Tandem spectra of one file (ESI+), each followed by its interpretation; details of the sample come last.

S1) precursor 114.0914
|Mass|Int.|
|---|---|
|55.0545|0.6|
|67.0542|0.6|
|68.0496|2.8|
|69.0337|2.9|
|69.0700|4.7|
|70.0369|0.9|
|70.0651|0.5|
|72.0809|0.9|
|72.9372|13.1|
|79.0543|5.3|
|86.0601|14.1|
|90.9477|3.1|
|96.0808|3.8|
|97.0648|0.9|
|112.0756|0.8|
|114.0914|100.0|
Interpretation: Likely formula C6H11NO ([M+H]+, ion C6H12NO+). Retention 0.5 min.
Possible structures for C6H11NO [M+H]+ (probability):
  Caprolactam, OC1=NCCCCC1 (0.40)
  something else (0.60)

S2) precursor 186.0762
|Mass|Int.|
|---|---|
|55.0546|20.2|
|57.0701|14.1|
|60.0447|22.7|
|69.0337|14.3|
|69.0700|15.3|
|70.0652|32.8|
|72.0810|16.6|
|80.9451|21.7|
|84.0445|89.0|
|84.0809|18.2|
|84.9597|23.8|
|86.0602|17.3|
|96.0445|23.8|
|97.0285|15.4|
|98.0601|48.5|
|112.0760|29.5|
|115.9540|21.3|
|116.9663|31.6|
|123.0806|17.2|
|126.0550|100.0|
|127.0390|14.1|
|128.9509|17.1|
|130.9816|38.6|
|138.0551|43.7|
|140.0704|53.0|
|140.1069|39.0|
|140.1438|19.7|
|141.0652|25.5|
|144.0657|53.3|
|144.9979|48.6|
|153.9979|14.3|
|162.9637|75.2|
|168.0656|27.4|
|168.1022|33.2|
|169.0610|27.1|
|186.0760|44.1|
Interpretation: Composition C8H12NO4+; not identified further. Retention 0.5 min.

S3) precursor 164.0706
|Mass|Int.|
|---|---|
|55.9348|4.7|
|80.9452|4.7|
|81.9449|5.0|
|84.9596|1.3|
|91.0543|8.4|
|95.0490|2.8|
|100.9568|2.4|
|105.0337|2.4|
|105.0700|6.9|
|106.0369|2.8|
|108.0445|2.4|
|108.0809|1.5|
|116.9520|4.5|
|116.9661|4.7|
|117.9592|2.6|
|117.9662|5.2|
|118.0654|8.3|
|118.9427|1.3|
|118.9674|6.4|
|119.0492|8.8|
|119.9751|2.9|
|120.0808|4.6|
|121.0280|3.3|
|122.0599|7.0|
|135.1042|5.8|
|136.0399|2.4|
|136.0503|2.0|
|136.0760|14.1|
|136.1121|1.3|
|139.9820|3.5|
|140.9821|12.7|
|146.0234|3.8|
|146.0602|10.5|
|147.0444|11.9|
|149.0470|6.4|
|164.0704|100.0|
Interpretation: Composition C9H10NO2+; not identified further. Retention 0.5 min.

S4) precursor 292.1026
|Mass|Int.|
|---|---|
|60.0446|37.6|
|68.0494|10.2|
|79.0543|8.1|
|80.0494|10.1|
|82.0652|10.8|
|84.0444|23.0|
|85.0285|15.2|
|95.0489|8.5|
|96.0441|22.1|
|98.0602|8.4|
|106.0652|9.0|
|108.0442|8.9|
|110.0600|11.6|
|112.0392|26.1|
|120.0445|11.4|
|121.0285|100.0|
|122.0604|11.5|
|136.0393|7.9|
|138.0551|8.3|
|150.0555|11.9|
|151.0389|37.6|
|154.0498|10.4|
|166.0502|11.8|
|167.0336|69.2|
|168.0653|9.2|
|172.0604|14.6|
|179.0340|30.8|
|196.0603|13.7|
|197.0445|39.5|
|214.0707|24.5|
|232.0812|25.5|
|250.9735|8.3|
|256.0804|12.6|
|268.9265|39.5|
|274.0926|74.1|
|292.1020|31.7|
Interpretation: Composition C11H18NO8+; not identified further. Likely class: Organooxygen compounds. Retention 0.6 min.

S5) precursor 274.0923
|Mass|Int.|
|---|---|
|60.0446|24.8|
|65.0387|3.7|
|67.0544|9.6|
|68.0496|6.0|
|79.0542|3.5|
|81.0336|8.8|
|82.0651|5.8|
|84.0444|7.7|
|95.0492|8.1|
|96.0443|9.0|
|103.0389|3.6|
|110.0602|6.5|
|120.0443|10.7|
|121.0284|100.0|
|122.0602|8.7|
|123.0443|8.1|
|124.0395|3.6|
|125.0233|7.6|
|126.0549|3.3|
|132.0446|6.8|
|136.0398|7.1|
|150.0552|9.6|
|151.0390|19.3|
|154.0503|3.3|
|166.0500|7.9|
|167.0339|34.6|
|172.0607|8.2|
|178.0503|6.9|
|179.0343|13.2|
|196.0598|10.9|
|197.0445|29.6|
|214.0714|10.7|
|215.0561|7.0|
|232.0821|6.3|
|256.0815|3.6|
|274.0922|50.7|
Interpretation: Composition C11H16NO7+; not identified further. Likely class: Organooxygen compounds. Retention 0.7 min.

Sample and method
Acquired on: Q Exactive
Run type: blank
Method: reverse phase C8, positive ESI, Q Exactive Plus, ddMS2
Project: Mice GIMap Large-Intestine Positive
